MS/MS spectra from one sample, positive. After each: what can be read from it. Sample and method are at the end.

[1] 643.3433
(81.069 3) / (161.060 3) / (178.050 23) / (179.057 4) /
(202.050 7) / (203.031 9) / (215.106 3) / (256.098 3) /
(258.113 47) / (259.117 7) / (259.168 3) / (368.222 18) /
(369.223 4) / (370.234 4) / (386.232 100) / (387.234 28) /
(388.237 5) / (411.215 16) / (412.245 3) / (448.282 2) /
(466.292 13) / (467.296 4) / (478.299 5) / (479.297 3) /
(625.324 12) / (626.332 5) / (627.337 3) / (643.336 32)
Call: Unknown. Retention time: 7.5 min.

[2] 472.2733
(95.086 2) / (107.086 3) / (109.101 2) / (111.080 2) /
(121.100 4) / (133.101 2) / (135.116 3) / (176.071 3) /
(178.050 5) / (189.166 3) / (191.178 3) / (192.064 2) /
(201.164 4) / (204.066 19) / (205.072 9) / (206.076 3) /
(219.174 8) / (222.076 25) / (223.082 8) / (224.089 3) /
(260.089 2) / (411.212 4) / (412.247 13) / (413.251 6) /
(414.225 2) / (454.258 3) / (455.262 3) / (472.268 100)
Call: Main product ions: 412.247 C25H34NO4+, 222.076 C11H12NO4+, 204.066 C11H10NO3+. Likely formula C27H37NO6 ([M+H]+, ion C27H38NO6+). Confidence 0.97. Retention time: 7.5 min.

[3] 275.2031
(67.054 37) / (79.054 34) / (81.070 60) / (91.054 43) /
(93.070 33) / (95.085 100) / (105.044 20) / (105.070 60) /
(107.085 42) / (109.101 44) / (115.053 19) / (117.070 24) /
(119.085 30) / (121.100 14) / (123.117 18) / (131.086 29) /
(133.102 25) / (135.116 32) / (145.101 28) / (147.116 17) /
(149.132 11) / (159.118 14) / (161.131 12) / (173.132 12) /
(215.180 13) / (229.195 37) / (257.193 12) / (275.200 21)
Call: Fragment formulas: 105.070 C8H9+, 95.085 C7H11+, 81.070 C6H9+. Ion formula C18H27O2+; adduct and structure open. Confidence 1.00. Retention time: 7.6 min.

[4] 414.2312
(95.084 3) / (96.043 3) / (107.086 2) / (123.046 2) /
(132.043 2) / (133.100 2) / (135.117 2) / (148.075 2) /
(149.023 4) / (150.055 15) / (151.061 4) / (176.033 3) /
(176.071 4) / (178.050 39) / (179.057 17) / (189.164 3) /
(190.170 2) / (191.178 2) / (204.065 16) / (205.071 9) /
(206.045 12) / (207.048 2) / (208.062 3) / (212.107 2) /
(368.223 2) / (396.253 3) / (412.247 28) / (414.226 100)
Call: Fragment formulas: 206.045 C10H8NO4+, 204.065 C11H10NO3+, 178.050 C9H8NO3+, 150.055 C8H8NO2+. Likely formula C24H31NO5 ([M+H]+, ion C24H32NO5+). Confidence 0.93. Retention time: 7.6 min.

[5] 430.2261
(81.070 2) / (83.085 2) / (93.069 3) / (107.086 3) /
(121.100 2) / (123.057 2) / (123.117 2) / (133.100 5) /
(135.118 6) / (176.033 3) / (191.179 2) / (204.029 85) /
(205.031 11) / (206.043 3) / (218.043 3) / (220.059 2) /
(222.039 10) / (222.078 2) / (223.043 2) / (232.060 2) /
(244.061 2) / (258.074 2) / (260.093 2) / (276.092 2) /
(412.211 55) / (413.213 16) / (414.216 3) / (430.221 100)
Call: Fragments: 412.211 C24H30NO5+, 222.039 C10H8NO5+, 204.029 C10H6NO4+, 135.118 C10H15+, 133.100 C10H13+. Likely formula C24H31NO6 ([M+H]+, ion C24H32NO6+). Confidence 0.94. Retention time: 7.6 min.

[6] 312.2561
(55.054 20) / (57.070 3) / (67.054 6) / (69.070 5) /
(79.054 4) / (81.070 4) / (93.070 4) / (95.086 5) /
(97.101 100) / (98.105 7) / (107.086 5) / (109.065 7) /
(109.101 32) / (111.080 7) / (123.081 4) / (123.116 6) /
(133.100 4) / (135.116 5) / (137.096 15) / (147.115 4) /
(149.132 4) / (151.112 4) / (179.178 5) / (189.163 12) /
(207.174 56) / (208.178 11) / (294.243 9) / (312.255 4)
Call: Peaks explained: 207.174 C14H23O+, 109.101 C8H13+, 97.101 C7H13+. Ion formula C18H34NO3+; adduct and structure open. Confidence 1.00. Retention time: 7.6 min.

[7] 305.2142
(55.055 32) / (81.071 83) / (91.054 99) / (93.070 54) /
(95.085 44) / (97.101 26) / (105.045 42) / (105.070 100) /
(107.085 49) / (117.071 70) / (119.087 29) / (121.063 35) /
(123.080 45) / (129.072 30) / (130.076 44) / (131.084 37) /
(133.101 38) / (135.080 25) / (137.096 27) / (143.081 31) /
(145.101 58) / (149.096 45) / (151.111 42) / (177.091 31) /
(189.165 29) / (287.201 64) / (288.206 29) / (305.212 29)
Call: Fragments: 105.070 C8H9+, 91.054 C7H7+. Level 3: related to the [M+H-H2O]+ ion of FA 18:4+1O, CCC=CCC1C(=O)C=CC1CCCCCCCC(=O)O, with +CH2O (+30.0106 Da). (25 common, 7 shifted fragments) That gives C19H29O3+. Treat the relationship as a lead only. Retention time: 7.7 min.

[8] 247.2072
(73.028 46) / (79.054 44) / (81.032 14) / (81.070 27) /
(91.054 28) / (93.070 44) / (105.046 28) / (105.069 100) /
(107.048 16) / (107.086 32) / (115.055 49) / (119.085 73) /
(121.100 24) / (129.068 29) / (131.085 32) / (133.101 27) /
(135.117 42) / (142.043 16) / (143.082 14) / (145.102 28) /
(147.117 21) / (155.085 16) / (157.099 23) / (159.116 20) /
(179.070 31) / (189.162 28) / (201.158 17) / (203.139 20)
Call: Peaks explained: 119.085 C9H11+, 105.069 C8H9+, 79.054 C6H7+. Ion formula C17H27O+; adduct and structure open. Confidence 0.97. Retention time: 7.7 min.

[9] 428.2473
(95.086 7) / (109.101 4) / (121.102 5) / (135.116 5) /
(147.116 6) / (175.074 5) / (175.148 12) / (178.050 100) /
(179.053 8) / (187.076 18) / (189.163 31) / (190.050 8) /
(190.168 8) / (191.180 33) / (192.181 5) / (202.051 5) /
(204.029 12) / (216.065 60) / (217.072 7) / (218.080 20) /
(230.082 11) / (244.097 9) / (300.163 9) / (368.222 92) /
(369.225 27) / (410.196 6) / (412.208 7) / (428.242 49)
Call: Main product ions: 368.222 C23H30NO3+, 216.065 C12H10NO3+, 178.050 C9H8NO3+. Tentative: Stachybomycin E (C25H33NO5, [M+H]+), O(C(C)=O)C1CCC2(C)C(CCC(C)C23Cc2c(O)cc4c(c2O3)CNC4=O)C1(C)C, or a close isomer. Compound class: Isoindoles and derivatives. Retention time: 7.8 min.

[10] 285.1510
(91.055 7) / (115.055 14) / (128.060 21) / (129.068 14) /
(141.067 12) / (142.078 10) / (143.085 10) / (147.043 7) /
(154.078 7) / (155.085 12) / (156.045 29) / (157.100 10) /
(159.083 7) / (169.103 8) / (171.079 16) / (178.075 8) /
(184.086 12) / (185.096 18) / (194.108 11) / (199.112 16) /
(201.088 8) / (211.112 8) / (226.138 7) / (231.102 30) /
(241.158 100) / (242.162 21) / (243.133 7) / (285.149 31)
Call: Ion formula C18H21O3+; adduct and structure open. Confidence 0.98. Retention time: 7.9 min.

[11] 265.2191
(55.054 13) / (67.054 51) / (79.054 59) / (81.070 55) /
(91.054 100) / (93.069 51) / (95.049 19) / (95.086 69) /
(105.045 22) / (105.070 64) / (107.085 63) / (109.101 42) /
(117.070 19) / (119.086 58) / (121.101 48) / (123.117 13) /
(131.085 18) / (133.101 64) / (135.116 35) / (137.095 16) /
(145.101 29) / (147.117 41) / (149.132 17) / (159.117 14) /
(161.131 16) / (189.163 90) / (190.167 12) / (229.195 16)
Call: Main product ions: 189.163 C14H21+, 91.054 C7H7+. Ion formula C17H29O2+; adduct and structure open. Confidence 0.99. Retention time: 7.9 min.

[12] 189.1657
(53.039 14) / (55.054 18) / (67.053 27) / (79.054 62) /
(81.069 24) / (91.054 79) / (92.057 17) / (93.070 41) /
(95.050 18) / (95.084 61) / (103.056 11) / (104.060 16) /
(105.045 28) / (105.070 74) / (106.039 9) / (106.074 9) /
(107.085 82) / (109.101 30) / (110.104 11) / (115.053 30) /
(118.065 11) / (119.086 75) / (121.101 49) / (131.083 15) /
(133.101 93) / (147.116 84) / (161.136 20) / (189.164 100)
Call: Fragments: 147.116 C11H15+, 133.101 C10H13+, 119.086 C9H11+, 107.085 C8H11+, 105.070 C8H9+, 91.054 C7H7+. Ion formula C14H21+; adduct and structure open. Confidence 1.00. Retention time: 7.9 min.

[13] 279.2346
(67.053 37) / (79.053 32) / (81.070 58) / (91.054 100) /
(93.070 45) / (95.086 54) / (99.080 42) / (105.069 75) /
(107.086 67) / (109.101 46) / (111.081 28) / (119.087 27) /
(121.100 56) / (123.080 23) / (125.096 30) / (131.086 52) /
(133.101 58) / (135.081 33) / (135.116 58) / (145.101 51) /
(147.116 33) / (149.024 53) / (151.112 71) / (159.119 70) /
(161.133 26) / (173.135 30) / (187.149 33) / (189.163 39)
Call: Fragments: 151.112 C10H15O+, 105.069 C8H9+, 91.054 C7H7+. Ion formula C18H31O2+; adduct and structure open. Confidence 0.99. Retention time: 8.0 min.

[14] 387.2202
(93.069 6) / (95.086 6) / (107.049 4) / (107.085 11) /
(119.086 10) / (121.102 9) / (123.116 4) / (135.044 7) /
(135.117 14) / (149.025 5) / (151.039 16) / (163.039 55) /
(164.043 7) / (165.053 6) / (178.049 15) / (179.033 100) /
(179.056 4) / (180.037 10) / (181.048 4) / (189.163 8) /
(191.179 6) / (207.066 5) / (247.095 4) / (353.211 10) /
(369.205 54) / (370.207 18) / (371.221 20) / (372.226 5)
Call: Main product ions: 179.033 C9H7O4+, 163.039 C9H7O3+. Ion formula C23H31O5+; adduct and structure open. Confidence 1.00. Retention time: 8.0 min.

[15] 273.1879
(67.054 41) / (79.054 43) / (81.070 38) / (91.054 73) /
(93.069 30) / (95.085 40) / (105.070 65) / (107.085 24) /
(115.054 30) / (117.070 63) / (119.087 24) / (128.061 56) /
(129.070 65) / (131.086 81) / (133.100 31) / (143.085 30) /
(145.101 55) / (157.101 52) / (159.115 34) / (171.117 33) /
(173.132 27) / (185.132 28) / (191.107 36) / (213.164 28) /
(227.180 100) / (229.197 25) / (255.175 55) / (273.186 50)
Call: Peaks explained: 227.180 C17H23+, 131.086 C10H11+. Ion formula C18H25O2+; adduct and structure open. Confidence 0.99. Retention time: 8.1 min.

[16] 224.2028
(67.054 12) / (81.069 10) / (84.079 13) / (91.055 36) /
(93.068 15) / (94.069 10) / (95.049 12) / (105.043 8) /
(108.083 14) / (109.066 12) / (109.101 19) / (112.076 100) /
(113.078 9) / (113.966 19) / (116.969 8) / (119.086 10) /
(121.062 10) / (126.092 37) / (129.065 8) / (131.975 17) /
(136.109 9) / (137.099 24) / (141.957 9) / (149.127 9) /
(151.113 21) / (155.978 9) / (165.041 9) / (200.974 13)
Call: Fragment formulas: 126.092 C7H12NO+, 112.076 C6H10NO+, 109.101 C8H13+, 91.055 C7H7+. Ion formula C14H26NO+; adduct and structure open. Confidence 0.90. Retention time: 8.1 min.

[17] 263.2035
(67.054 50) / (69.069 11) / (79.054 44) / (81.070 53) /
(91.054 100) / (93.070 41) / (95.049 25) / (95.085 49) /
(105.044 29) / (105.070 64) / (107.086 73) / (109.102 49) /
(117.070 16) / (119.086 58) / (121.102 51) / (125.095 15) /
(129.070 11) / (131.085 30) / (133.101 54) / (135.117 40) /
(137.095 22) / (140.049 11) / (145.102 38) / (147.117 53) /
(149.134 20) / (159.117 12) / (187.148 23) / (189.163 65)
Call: Assigned ions: 189.163 C14H21+, 107.086 C8H11+, 91.054 C7H7+. Ion formula C17H27O2+; adduct and structure open. Confidence 1.00. Retention time: 8.1 min.

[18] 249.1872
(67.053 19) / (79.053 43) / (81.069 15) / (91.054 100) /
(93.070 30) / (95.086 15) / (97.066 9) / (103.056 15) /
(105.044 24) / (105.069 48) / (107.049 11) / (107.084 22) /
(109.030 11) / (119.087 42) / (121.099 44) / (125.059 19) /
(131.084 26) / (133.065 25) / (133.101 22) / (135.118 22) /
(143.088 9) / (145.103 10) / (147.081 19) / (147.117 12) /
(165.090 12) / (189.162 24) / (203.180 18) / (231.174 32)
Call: Fragment formulas: 231.174 C16H23O+, 133.065 C9H9O+, 105.069 C8H9+, 93.070 C7H9+, 91.054 C7H7+, 79.053 C6H7+. Ion formula C16H25O2+; adduct and structure open. Confidence 1.00. Retention time: 8.3 min.

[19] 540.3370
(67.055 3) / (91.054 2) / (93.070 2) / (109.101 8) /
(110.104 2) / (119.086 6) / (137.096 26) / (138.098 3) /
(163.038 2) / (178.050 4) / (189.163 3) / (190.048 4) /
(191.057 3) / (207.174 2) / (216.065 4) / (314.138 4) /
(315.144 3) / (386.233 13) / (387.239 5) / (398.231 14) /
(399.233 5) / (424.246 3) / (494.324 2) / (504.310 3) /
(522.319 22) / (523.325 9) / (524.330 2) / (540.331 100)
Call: Peaks explained: 522.319 C32H44NO5+, 398.231 C24H32NO4+, 137.096 C9H13O+. Ion formula C32H46NO6+; adduct and structure open. Likely class: Isoindoles and derivatives. Confidence 0.96. Retention time: 8.3 min.

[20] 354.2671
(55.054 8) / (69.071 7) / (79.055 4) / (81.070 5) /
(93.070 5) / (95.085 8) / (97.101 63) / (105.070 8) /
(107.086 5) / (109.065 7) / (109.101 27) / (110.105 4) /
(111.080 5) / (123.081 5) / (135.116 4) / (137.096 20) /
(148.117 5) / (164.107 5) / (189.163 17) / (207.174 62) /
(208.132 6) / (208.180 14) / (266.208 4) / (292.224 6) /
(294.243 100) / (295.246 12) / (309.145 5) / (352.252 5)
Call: Fragments: 294.243 C18H32NO2+, 207.174 C14H23O+, 189.163 C14H21+, 137.096 C9H13O+, 109.101 C8H13+, 97.101 C7H13+. Likely formula C20H35NO4 ([M+H]+, ion C20H36NO4+). Confidence 0.80. Retention time: 8.4 min.

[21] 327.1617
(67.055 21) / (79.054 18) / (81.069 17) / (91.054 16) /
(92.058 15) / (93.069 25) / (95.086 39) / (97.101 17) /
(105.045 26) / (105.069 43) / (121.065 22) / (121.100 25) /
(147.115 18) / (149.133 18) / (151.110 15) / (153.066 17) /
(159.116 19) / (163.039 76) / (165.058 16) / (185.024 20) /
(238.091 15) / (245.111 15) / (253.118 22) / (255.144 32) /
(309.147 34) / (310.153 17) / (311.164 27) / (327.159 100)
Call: Assigned ions: 163.039 C9H7O3+, 105.069 C8H9+, 95.086 C7H11+. Ion formula C20H23O4+; adduct and structure open. Confidence 0.96. Retention time: 8.4 min.

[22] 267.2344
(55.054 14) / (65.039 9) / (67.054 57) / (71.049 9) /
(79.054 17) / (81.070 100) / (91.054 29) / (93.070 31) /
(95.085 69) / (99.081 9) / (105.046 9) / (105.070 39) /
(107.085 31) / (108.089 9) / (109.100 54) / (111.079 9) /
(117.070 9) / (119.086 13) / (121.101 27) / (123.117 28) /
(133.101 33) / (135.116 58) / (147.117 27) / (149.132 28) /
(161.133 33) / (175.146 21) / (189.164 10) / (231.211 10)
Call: Fragment formulas: 135.116 C10H15+, 95.085 C7H11+, 81.070 C6H9+, 67.054 C5H7+. Ion formula C17H31O2+; adduct and structure open. Confidence 0.99. Retention time: 8.4 min.

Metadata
Species: Stachybotrys
Mass spectrometer: Xevo G2 Q-Tof
Study design: Saprobic Stachybotrys fungi isolated from semi-arid regions of Brazil were cultured with different additives, likely to induce spirolactam/spirolactone metabolites. Each treatment has a matching blank (medium) sample.
Treatment: alanine
Dataset: Stachybotrys at
